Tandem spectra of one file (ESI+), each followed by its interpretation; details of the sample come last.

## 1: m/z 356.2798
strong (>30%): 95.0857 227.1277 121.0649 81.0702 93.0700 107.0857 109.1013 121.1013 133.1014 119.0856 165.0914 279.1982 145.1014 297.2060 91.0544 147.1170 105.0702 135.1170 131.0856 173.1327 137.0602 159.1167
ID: Composition C20H38NO4+; not identified further. RT 10.4 min.
Peak assignments: 297.2060 C17H29O4+ (C3H9N lost); 227.1277 C12H19O4+; 173.1327 C13H17+; 165.0914 C10H13O2+; 159.1167 C12H15+; 147.1170 C11H15+; 145.1014 C11H13+; 137.0602 C8H9O2+; 135.1170 C10H15+; 133.1014 C10H13+; 131.0856 C10H11+; 121.1013 C9H13+; 121.0649 C8H9O+; 119.0856 C9H11+; 109.1013 C8H13+; 107.0857 C8H11+; 105.0702 C8H9+; 95.0857 C7H11+; 93.0700 C7H9+; 91.0544 C7H7+; 81.0702 C6H9+

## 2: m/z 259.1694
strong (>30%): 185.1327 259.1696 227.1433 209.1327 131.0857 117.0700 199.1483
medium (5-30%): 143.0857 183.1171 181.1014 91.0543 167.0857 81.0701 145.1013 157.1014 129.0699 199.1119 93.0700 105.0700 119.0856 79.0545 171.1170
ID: Composition C17H23O2+; not identified further. RT 10.4 min.
Peak assignments: 259.1696 C17H23O2+ (precursor); 227.1433 C16H19O+ (CH4O lost); 209.1327 C16H17+ (CH6O2 lost); 199.1483 C15H19+ (C2H4O2 lost); 199.1119 C14H15O+ (C3H8O lost); 185.1327 C14H17+ (C3H6O2 lost); 183.1171 C14H15+ (C3H8O2 lost); 181.1014 C14H13+ (C3H10O2 lost); 171.1170 C13H15+ (C4H8O2 lost); 157.1014 C12H13+; 145.1013 C11H13+; 143.0857 C11H11+; 131.0857 C10H11+; 129.0699 C10H9+; 119.0856 C9H11+; 117.0700 C9H9+; 105.0700 C8H9+; 93.0700 C7H9+; 91.0543 C7H7+; 81.0701 C6H9+; 79.0545 C6H7+

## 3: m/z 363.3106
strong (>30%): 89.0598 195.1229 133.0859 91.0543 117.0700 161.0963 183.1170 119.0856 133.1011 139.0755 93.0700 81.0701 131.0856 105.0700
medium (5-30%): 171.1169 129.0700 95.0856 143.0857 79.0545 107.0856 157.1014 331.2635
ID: Composition C20H43O5+; not identified further. This ion alone may not settle the call. RT 10.5 min.
Peak assignments: 195.1229 C8H19O5+; 139.0755 C8H11O2+; 133.1011 C10H13+; 131.0856 C10H11+; 119.0856 C9H11+; 117.0700 C9H9+; 107.0856 C8H11+; 105.0700 C8H9+; 95.0856 C7H11+; 93.0700 C7H9+; 91.0543 C7H7+; 81.0701 C6H9+; 79.0545 C6H7+

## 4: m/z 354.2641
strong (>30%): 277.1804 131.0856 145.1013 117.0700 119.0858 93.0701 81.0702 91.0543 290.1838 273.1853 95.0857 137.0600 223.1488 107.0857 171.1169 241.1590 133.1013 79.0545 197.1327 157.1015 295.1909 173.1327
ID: Composition C20H36NO4+; not identified further. RT 10.5 min.
Peak assignments: 295.1909 C17H27O4+ (C3H9N lost); 277.1804 C17H25O3+ (C3H11NO lost); 273.1853 C18H25O2+ (C2H11NO2 lost); 241.1590 C17H21O+; 223.1488 C17H19+; 173.1327 C13H17+; 171.1169 C13H15+; 157.1015 C12H13+; 145.1013 C11H13+; 137.0600 C8H9O2+; 133.1013 C10H13+; 131.0856 C10H11+; 119.0858 C9H11+; 117.0700 C9H9+; 107.0857 C8H11+; 95.0857 C7H11+; 93.0701 C7H9+; 91.0543 C7H7+; 81.0702 C6H9+; 79.0545 C6H7+

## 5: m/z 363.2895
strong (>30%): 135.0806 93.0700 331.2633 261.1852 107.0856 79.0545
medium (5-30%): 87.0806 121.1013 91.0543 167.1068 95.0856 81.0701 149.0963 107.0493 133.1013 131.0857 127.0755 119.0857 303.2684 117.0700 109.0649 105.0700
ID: Composition C23H39O3+; not identified further. RT 10.6 min.
Peak assignments: 331.2633 C22H35O2+ (CH4O lost); 303.2684 C21H35O+ (C2H4O2 lost); 261.1852 C17H25O2+; 167.1068 C10H15O2+; 149.0963 C10H13O+; 135.0806 C9H11O+; 133.1013 C10H13+; 131.0857 C10H11+; 127.0755 C7H11O2+; 121.1013 C9H13+; 119.0857 C9H11+; 117.0700 C9H9+; 109.0649 C7H9O+; 107.0856 C8H11+; 107.0493 C7H7O+; 105.0700 C8H9+; 95.0856 C7H11+; 93.0700 C7H9+; 91.0543 C7H7+; 87.0806 C5H11O+; 81.0701 C6H9+; 79.0545 C6H7+

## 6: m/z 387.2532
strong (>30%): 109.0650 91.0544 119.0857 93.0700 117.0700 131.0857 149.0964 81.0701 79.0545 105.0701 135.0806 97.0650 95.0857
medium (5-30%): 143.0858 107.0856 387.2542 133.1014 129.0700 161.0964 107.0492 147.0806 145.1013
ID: Composition C24H35O4+; not identified further. RT 10.6 min.
Peak assignments: 387.2542 C24H35O4+ (precursor); 161.0964 C11H13O+; 149.0964 C10H13O+; 147.0806 C10H11O+; 145.1013 C11H13+; 143.0858 C11H11+; 135.0806 C9H11O+; 133.1014 C10H13+; 131.0857 C10H11+; 129.0700 C10H9+; 119.0857 C9H11+; 117.0700 C9H9+; 109.0650 C7H9O+; 107.0856 C8H11+; 107.0492 C7H7O+; 105.0701 C8H9+; 97.0650 C6H9O+; 95.0857 C7H11+; 93.0700 C7H9+; 91.0544 C7H7+; 81.0701 C6H9+; 79.0545 C6H7+

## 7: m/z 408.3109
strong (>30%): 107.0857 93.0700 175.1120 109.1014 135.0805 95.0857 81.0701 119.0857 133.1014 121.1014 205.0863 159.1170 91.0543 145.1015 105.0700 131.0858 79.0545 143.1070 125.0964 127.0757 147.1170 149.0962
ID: Ion C24H42NO4+, likely [M+NH4]+ of C24H38O4; structure open. RT 10.6 min.
Peak assignments: 205.0863 C12H13O3+; 175.1120 C12H15O+; 159.1170 C12H15+; 149.0962 C10H13O+; 147.1170 C11H15+; 145.1015 C11H13+; 143.1070 C8H15O2+; 135.0805 C9H11O+; 133.1014 C10H13+; 131.0858 C10H11+; 127.0757 C7H11O2+; 125.0964 C8H13O+; 121.1014 C9H13+; 119.0857 C9H11+; 109.1014 C8H13+; 107.0857 C8H11+; 105.0700 C8H9+; 95.0857 C7H11+; 93.0700 C7H9+; 91.0543 C7H7+; 81.0701 C6H9+; 79.0545 C6H7+

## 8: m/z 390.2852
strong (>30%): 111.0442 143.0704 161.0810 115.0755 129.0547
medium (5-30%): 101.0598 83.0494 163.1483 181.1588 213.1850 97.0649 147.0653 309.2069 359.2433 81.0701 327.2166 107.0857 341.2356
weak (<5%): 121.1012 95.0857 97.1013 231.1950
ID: Ion C20H40NO6+, likely [M+NH4]+ of C20H36O6; structure open. RT 10.6 min.
Peak assignments: 359.2433 C19H35O6+ (CH5N lost); 327.2166 C18H31O5+ (C2H9NO lost); 309.2069 C18H29O4+ (C2H11NO2 lost); 213.1850 C13H25O2+; 181.1588 C12H21O+; 163.1483 C12H19+; 161.0810 C7H13O4+; 147.0653 C6H11O4+; 143.0704 C7H11O3+; 129.0547 C6H9O3+; 121.1012 C9H13+; 115.0755 C6H11O2+; 111.0442 C6H7O2+; 107.0857 C8H11+; 101.0598 C5H9O2+; 97.0649 C6H9O+; 95.0857 C7H11+; 83.0494 C5H7O+; 81.0701 C6H9+

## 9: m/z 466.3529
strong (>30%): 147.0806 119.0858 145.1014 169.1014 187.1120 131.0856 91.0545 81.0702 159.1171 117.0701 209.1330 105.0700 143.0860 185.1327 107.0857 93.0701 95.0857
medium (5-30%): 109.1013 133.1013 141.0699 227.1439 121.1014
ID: Ion formula probably C27H48NO5+. RT 10.6 min.
Peak assignments: 227.1439 C16H19O+; 209.1330 C16H17+; 187.1120 C13H15O+; 185.1327 C14H17+; 169.1014 C13H13+; 159.1171 C12H15+; 147.0806 C10H11O+; 145.1014 C11H13+; 143.0860 C11H11+; 141.0699 C11H9+; 133.1013 C10H13+; 131.0856 C10H11+; 121.1014 C9H13+; 119.0858 C9H11+; 117.0701 C9H9+; 109.1013 C8H13+; 107.0857 C8H11+; 105.0700 C8H9+; 95.0857 C7H11+; 93.0701 C7H9+; 91.0545 C7H7+; 81.0702 C6H9+

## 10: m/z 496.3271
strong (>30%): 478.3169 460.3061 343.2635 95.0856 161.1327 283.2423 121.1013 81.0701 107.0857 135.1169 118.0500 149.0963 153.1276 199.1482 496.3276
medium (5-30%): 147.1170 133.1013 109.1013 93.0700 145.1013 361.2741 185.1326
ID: Composition C27H46NO7+; not identified further. RT 10.7 min.
Peak assignments: 496.3276 C27H46NO7+ (precursor); 478.3169 C27H44NO6+ (H2O lost); 460.3061 C27H42NO5+ (2 H2O lost); 361.2741 C23H37O3+; 343.2635 C23H35O2+; 283.2423 C21H31+; 199.1482 C15H19+; 185.1326 C14H17+; 161.1327 C12H17+; 153.1276 C10H17O+; 149.0963 C10H13O+; 147.1170 C11H15+; 145.1013 C11H13+; 135.1169 C10H15+; 133.1013 C10H13+; 121.1013 C9H13+; 118.0500 C4H8NO3+; 109.1013 C8H13+; 107.0857 C8H11+; 95.0856 C7H11+; 93.0700 C7H9+; 81.0701 C6H9+

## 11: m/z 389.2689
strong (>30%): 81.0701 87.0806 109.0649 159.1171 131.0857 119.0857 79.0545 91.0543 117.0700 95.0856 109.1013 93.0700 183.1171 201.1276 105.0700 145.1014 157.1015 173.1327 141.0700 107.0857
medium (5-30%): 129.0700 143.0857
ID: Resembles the [M+H]+ spectrum of Canrenoic acid (CC12CCC(=O)C=C1C=CC1C2CCC2(C)C1CCC2(O)CCC(=O)O, m/z 359.2217); the precursor differs by +C2H6. That gives C24H36O4 ([M+H]+). The link is tentative. RT 10.7 min.
Peak assignments: 183.1171 C14H15+; 173.1327 C13H17+; 159.1171 C12H15+; 157.1015 C12H13+; 145.1014 C11H13+; 143.0857 C11H11+; 141.0700 C11H9+; 131.0857 C10H11+; 129.0700 C10H9+; 119.0857 C9H11+; 117.0700 C9H9+; 109.1013 C8H13+; 109.0649 C7H9O+; 107.0857 C8H11+; 105.0700 C8H9+; 95.0856 C7H11+; 93.0700 C7H9+; 91.0543 C7H7+; 81.0701 C6H9+; 79.0545 C6H7+

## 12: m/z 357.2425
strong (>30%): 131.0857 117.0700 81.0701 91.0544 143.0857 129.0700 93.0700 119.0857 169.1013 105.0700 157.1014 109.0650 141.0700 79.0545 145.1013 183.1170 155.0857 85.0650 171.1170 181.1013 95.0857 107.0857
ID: Composition C23H33O3+; not identified further. RT 10.7 min.
Peak assignments: 183.1170 C14H15+; 181.1013 C14H13+; 171.1170 C13H15+; 169.1013 C13H13+; 157.1014 C12H13+; 155.0857 C12H11+; 145.1013 C11H13+; 143.0857 C11H11+; 141.0700 C11H9+; 131.0857 C10H11+; 129.0700 C10H9+; 119.0857 C9H11+; 117.0700 C9H9+; 109.0650 C7H9O+; 107.0857 C8H11+; 105.0700 C8H9+; 95.0857 C7H11+; 93.0700 C7H9+; 91.0544 C7H7+; 85.0650 C5H9O+; 81.0701 C6H9+; 79.0545 C6H7+

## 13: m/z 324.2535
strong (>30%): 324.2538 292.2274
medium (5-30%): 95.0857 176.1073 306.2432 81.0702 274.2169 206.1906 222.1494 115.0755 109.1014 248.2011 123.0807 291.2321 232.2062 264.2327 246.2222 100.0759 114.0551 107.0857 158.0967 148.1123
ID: Composition C19H34NO3+; not identified further. RT 10.7 min.
Peak assignments: 324.2538 C19H34NO3+ (precursor); 306.2432 C19H32NO2+ (H2O lost); 292.2274 C18H30NO2+ (CH4O lost); 274.2169 C18H28NO+ (CH6O2 lost); 264.2327 C17H30NO+ (C2H4O2 lost); 248.2011 C16H26NO+ (C3H8O2 lost); 246.2222 C17H28N+ (C2H6O3 lost); 232.2062 C16H26N+ (C3H8O3 lost); 222.1494 C13H20NO2+; 206.1906 C14H24N+; 176.1073 C11H14NO+; 158.0967 C11H12N+; 148.1123 C10H14N+; 123.0807 C8H11O+; 115.0755 C6H11O2+; 114.0551 C5H8NO2+; 109.1014 C8H13+; 107.0857 C8H11+; 100.0759 C5H10NO+; 95.0857 C7H11+; 81.0702 C6H9+

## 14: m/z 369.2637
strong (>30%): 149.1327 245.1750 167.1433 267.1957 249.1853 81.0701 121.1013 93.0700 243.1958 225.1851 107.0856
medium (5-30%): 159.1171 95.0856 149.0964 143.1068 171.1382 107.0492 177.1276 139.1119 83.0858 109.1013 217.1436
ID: Composition C21H37O5+; not identified further. RT 10.7 min.
Peak assignments: 267.1957 C16H27O3+; 249.1853 C16H25O2+; 245.1750 C13H25O4+; 243.1958 C14H27O3+; 225.1851 C14H25O2+; 217.1436 C11H21O4+; 177.1276 C12H17O+; 171.1382 C10H19O2+; 167.1433 C11H19O+; 159.1171 C12H15+; 149.1327 C11H17+; 149.0964 C10H13O+; 143.1068 C8H15O2+; 139.1119 C9H15O+; 121.1013 C9H13+; 109.1013 C8H13+; 107.0856 C8H11+; 107.0492 C7H7O+; 95.0856 C7H11+; 93.0700 C7H9+; 83.0858 C6H11+; 81.0701 C6H9+

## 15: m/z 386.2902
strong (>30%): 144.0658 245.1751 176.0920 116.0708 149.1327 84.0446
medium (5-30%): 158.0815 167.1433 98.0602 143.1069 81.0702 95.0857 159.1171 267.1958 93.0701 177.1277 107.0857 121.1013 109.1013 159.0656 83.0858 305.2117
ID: Ion formula probably C21H40NO5+. RT 10.8 min.
Peak assignments: 305.2117 C19H29O3+ (C2H11NO2 lost); 267.1958 C16H27O3+; 245.1751 C13H25O4+; 177.1277 C12H17O+; 176.0920 C7H14NO4+; 167.1433 C11H19O+; 159.1171 C12H15+; 159.0656 C7H11O4+; 158.0815 C7H12NO3+; 149.1327 C11H17+; 144.0658 C6H10NO3+; 143.1069 C8H15O2+; 121.1013 C9H13+; 116.0708 C5H10NO2+; 109.1013 C8H13+; 107.0857 C8H11+; 98.0602 C5H8NO+; 95.0857 C7H11+; 93.0701 C7H9+; 84.0446 C4H6NO+; 83.0858 C6H11+; 81.0702 C6H9+

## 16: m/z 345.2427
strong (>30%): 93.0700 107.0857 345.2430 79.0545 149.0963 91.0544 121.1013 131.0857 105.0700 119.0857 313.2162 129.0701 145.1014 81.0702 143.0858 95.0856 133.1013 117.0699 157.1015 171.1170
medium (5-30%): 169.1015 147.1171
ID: Composition C22H33O3+; not identified further. RT 10.8 min.
Peak assignments: 345.2430 C22H33O3+ (precursor); 313.2162 C21H29O2+ (CH4O lost); 171.1170 C13H15+; 169.1015 C13H13+; 157.1015 C12H13+; 149.0963 C10H13O+; 147.1171 C11H15+; 145.1014 C11H13+; 143.0858 C11H11+; 133.1013 C10H13+; 131.0857 C10H11+; 129.0701 C10H9+; 121.1013 C9H13+; 119.0857 C9H11+; 117.0699 C9H9+; 107.0857 C8H11+; 105.0700 C8H9+; 95.0856 C7H11+; 93.0700 C7H9+; 91.0544 C7H7+; 81.0702 C6H9+; 79.0545 C6H7+

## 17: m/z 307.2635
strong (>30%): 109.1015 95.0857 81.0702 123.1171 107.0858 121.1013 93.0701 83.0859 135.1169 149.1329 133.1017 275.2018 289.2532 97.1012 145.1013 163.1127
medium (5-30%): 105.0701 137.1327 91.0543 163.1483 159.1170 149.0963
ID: Ion C20H35O2+, likely [M+H]+ of C20H34O2; structure open. RT 10.8 min.
Peak assignments: 289.2532 C20H33O+ (H2O lost); 163.1483 C12H19+; 163.1127 C11H15O+; 159.1170 C12H15+; 149.1329 C11H17+; 149.0963 C10H13O+; 145.1013 C11H13+; 137.1327 C10H17+; 135.1169 C10H15+; 133.1017 C10H13+; 123.1171 C9H15+; 121.1013 C9H13+; 109.1015 C8H13+; 107.0858 C8H11+; 105.0701 C8H9+; 97.1012 C7H13+; 95.0857 C7H11+; 93.0701 C7H9+; 91.0543 C7H7+; 83.0859 C6H11+; 81.0702 C6H9+

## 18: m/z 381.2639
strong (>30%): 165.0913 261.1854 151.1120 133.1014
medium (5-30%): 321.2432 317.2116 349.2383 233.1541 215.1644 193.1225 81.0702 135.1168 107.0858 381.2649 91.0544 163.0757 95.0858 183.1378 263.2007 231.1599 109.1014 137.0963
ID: Ion formula probably C22H37O5+. RT 10.8 min.
Peak assignments: 381.2649 C22H37O5+ (precursor); 349.2383 C21H33O4+ (CH4O lost); 321.2432 C20H33O3+ (C2H4O2 lost); 317.2116 C20H29O3+ (C2H8O2 lost); 263.2007 C17H27O2+; 261.1854 C17H25O2+; 233.1541 C15H21O2+; 231.1599 C12H23O4+; 215.1644 C12H23O3+; 193.1225 C12H17O2+; 183.1378 C11H19O2+; 165.0913 C10H13O2+; 163.0757 C10H11O2+; 151.1120 C10H15O+; 137.0963 C9H13O+; 135.1168 C10H15+; 133.1014 C10H13+; 109.1014 C8H13+; 107.0858 C8H11+; 95.0858 C7H11+; 91.0544 C7H7+; 81.0702 C6H9+

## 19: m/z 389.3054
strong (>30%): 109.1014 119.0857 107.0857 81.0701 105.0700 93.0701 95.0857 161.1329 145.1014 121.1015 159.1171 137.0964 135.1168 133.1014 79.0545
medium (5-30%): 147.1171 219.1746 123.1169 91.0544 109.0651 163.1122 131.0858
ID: Ion C25H41O3+, likely [M+H]+ of C25H40O3; structure open. RT 10.8 min.
Peak assignments: 219.1746 C15H23O+; 163.1122 C11H15O+; 161.1329 C12H17+; 159.1171 C12H15+; 147.1171 C11H15+; 145.1014 C11H13+; 137.0964 C9H13O+; 135.1168 C10H15+; 133.1014 C10H13+; 131.0858 C10H11+; 123.1169 C9H15+; 121.1015 C9H13+; 119.0857 C9H11+; 109.1014 C8H13+; 109.0651 C7H9O+; 107.0857 C8H11+; 105.0700 C8H9+; 95.0857 C7H11+; 93.0701 C7H9+; 91.0544 C7H7+; 81.0701 C6H9+; 79.0545 C6H7+

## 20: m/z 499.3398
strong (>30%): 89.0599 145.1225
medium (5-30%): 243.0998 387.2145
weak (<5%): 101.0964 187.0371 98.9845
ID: Ion C24H52O8P+, likely [M+H]+ of C24H51O8P; structure open. RT 10.9 min.
Peak assignments: 387.2145 C16H36O8P+; 243.0998 C8H20O6P+; 145.1225 C8H17O2+; 89.0599 C4H9O2+

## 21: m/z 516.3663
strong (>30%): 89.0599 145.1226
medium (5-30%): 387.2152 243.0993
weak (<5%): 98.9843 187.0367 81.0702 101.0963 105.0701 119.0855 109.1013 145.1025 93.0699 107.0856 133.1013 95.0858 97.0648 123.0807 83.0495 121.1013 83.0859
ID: Composition C24H55NO8P+; not identified further. This ion alone may not settle the call. RT 10.9 min.
Peak assignments: 387.2152 C16H36O8P+; 243.0993 C8H20O6P+; 145.1226 C8H17O2+; 89.0599 C4H9O2+

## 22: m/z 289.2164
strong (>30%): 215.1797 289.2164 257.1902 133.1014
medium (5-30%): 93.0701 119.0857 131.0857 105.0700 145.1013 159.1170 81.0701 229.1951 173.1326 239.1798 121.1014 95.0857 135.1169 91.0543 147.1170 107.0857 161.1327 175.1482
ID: Composition C19H29O2+; not identified further. RT 10.9 min.
Peak assignments: 289.2164 C19H29O2+ (precursor); 257.1902 C18H25O+ (CH4O lost); 239.1798 C18H23+ (CH6O2 lost); 229.1951 C17H25+ (C2H4O2 lost); 215.1797 C16H23+ (C3H6O2 lost); 175.1482 C13H19+; 173.1326 C13H17+; 161.1327 C12H17+; 159.1170 C12H15+; 147.1170 C11H15+; 145.1013 C11H13+; 135.1169 C10H15+; 133.1014 C10H13+; 131.0857 C10H11+; 121.1014 C9H13+; 119.0857 C9H11+; 107.0857 C8H11+; 105.0700 C8H9+; 95.0857 C7H11+; 93.0701 C7H9+; 91.0543 C7H7+; 81.0701 C6H9+

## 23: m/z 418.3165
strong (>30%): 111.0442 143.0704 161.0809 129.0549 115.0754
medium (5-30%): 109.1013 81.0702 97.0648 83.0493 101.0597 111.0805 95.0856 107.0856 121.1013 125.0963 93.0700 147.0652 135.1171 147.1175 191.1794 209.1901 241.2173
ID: Ion C22H44NO6+, likely [M+NH4]+ of C22H40O6; structure open. RT 10.9 min.
Peak assignments: 241.2173 C15H29O2+; 209.1901 C14H25O+; 191.1794 C14H23+; 161.0809 C7H13O4+; 147.1175 C11H15+; 147.0652 C6H11O4+; 143.0704 C7H11O3+; 135.1171 C10H15+; 129.0549 C6H9O3+; 125.0963 C8H13O+; 121.1013 C9H13+; 115.0754 C6H11O2+; 111.0805 C7H11O+; 111.0442 C6H7O2+; 109.1013 C8H13+; 107.0856 C8H11+; 101.0597 C5H9O2+; 97.0648 C6H9O+; 95.0856 C7H11+; 93.0700 C7H9+; 83.0493 C5H7O+; 81.0702 C6H9+

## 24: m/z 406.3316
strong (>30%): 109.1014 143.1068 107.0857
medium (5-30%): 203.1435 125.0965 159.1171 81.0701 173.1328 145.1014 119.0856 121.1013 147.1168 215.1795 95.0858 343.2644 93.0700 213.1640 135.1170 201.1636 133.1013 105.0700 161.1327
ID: Ion C25H44NO3+, likely [M+NH4]+ of C25H40O3; structure open. RT 11.1 min.
Peak assignments: 343.2644 C23H35O2+ (C2H9NO lost); 215.1795 C16H23+; 213.1640 C16H21+; 203.1435 C14H19O+; 201.1636 C15H21+; 173.1328 C13H17+; 161.1327 C12H17+; 159.1171 C12H15+; 147.1168 C11H15+; 145.1014 C11H13+; 143.1068 C8H15O2+; 135.1170 C10H15+; 133.1013 C10H13+; 125.0965 C8H13O+; 121.1013 C9H13+; 119.0856 C9H11+; 109.1014 C8H13+; 107.0857 C8H11+; 105.0700 C8H9+; 95.0858 C7H11+; 93.0700 C7H9+; 81.0701 C6H9+

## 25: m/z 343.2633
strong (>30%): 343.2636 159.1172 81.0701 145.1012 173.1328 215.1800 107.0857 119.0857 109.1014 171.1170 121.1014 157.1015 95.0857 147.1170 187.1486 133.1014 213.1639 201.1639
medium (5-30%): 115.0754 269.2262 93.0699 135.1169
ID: Composition C23H35O2+; not identified further. RT 11.1 min.
Peak assignments: 343.2636 C23H35O2+ (precursor); 269.2262 C20H29+ (C3H6O2 lost); 215.1800 C16H23+; 213.1639 C16H21+; 201.1639 C15H21+; 187.1486 C14H19+; 173.1328 C13H17+; 171.1170 C13H15+; 159.1172 C12H15+; 157.1015 C12H13+; 147.1170 C11H15+; 145.1012 C11H13+; 135.1169 C10H15+; 133.1014 C10H13+; 121.1014 C9H13+; 119.0857 C9H11+; 115.0754 C6H11O2+; 109.1014 C8H13+; 107.0857 C8H11+; 95.0857 C7H11+; 93.0699 C7H9+; 81.0701 C6H9+

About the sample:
Source given for the study: Ocean Environmental Samples
Mass spectrometer: Q Exactive
Study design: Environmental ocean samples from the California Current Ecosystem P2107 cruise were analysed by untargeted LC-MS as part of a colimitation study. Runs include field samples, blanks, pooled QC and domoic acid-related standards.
Method: Q Exactive
Data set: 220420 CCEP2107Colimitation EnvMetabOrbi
